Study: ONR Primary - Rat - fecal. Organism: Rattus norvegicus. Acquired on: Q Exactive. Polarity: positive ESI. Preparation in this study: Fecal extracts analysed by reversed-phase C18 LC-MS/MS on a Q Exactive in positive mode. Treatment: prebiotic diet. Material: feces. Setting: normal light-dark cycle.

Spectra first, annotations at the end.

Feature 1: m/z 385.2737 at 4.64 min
385.2747:100[C25H37O3+ precursor] 367.2648:25[C25H35O2+ (loss of H2O)] 121.1014:11[C9H13+] 159.1168:9[C12H15+] 171.1168:9[C13H15+] 173.1331:8[C13H17+] 95.0857:8[C7H11+] 119.0855:7[C9H11+] 145.1010:7[C11H13+] 105.0703:7[C8H9+] 107.0856:7[C8H11+] 259.1693:7 157.1013:7[C12H13+] 197.1319:4[C15H17+]
Feature 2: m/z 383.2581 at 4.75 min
383.2582:100[C25H35O3+ precursor] 365.2476:34[C25H33O2+ (loss of H2O)] 121.1012:28[C9H13+] 95.0855:26[C7H11+] 145.1014:24[C11H13+] 107.0857:13[C8H11+] 171.1167:13[C13H15+] 169.1012:13[C13H13+] 183.1169:12[C14H15+] 81.0703:11[C6H9+] 109.1015:11[C8H13+] 119.0856:11[C9H11+] 185.1333:10[C14H17+] 159.1172:10[C12H15+]
Feature 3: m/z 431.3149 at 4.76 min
413.3065:100[C27H41O3+ (loss of H2O)] 161.1326:62[C12H17+] 95.0856:60[C7H11+] 159.1169:57[C12H15+] 109.1014:53[C8H13+] 121.1013:43[C9H13+] 147.1168:42[C11H15+] 135.1169:27[C10H15+] 81.0701:26[C6H9+] 105.0699:26[C8H9+] 93.0700:26[C7H9+] 414.3094:23 107.0858:23[C8H11+] 145.1012:21[C11H13+]
Feature 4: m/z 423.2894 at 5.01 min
423.2932:100[C28H39O3+ precursor] 197.1332:59[C15H17+] 109.1013:34[C8H13+] 405.2776:29[C28H37O2+ (loss of H2O)] 149.0967:21[C10H13O+] 171.1167:20[C13H15+] 364.0577:18 322.7861:17 69.0703:16[C5H9+] 304.8687:15 53.9807:14 50.0323:13
Feature 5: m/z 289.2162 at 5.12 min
289.2160:100[C19H29O2+ precursor] 95.0856:25[C7H11+] 147.1169:21[C11H15+] 121.1012:18[C9H13+] 107.0856:18[C8H11+] 109.1013:15[C8H13+] 149.1326:14[C11H17+] 161.1327:12[C12H17+] 133.1013:12[C10H13+] 81.0701:11[C6H9+] 175.1482:11[C13H19+] 93.0699:10[C7H9+] 135.1168:9[C10H15+] 119.0856:9[C9H11+]
Feature 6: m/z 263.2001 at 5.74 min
263.2007:100[C17H27O2+ precursor] 121.1013:67[C9H13+] 107.0856:37[C8H11+] 149.1327:33[C11H17+] 135.1170:32[C10H15+] 109.1013:31[C8H13+] 95.0856:30[C7H11+] 83.0858:23[C6H11+] 93.0701:22[C7H9+] 123.1169:21[C9H15+] 133.1013:20[C10H13+] 147.1172:18[C11H15+] 81.0703:17[C6H9+] 69.0703:16[C5H9+]
Feature 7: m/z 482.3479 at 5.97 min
429.2986:100[C27H41O4+ (loss of 2 H2O + NH3)] 411.2909:36[C27H39O3+ (loss of H9NO3)] 393.2822:12 430.3037:11 369.2793:9[C25H37O2+] 447.3100:8[C27H43O5+ (loss of H2O + NH3)] 209.1898:8[C14H25O+] 95.0856:7[C7H11+] 271.0670:7 137.0600:7[C8H9O2+] 368.2994:6 93.0702:6[C7H9+] 208.0244:6 107.8826:5

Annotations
1 (385.2737): Level 3: related to the [M+H]+ ion of 9-acetyl-17-hydroxy-10,14-dimethyl-20-oxahexacyclo[11.9.0.0<2,10>.0<4,9>.0<14, 19>.0<19,21>]docosane, CC(=O)C12CCCCC1CC1C3CC4OC45CC(O)CCC5(C)C3CCC12C, with -H2 (-2.0157 Da). Ion C25H37O3+, neutral C25H36O3. The formula is firmer than the structure.
2 (383.2581): Composition C25H35O3+; not identified further. Confidence 1.00.
3 (431.3149): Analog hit: Muricholic acid | CC(CCC(=O)O)C1CCC2C3C(O)C(O)C4CC(O)CCC4(C)C3CCC12C | [M+H-2H2O]+ | delta +58.0419 | +C3H6O. That gives C27H43O4+. The link is tentative.
4 (423.2894): Composition C28H39O3+; not identified further.
5 (289.2162): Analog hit: ChenoDeoxyCholic acid | CC(CCC(=O)O)C1CCC2C3C(O)CC4CC(O)CCC4(C)C3CCC12C | [M+H-2H2O]+ | delta -68.0626 | -C5H8. Ion formula C19H29O2+. The formula is firmer than the structure.
6 (263.2001): Level 3: related to the [M+H]+ ion of b-Caryophyllene oxide, C=C1CCC2OC2(C)CCC2C1CC2(C)C, with +C2H2O (+42.0106 Da). Ion C17H27O2+, neutral C17H26O2. Probably an acetyl group added; the site is not known. Treat the relationship as a lead only.
7 (482.3479): Ion C27H48NO6+, likely [M+NH4]+ of C27H44O6; structure open. Likely class: Steroids and steroid derivatives. Confidence 0.93.
Possible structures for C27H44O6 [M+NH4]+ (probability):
- Ecdysone, CC(C(O)CCC(C)(C)O)C1CCC2(O)C3=CC(=O)C4CC(O)C(O)CC4(C)C3CCC12C, p=13%
- CC(=CCCC(C)C1CCC2C3C(O)C(O)C4CC(O)CCC4(C)C3CC(O)C12C)C(=O)O, p=4%
- CC(CCCC(C)C1CCC2C3C(CCC12C)C1(C)CCC(O)(O)CC1=CC3(O)O)C(=O)O, p=3%
- something else, p=80%
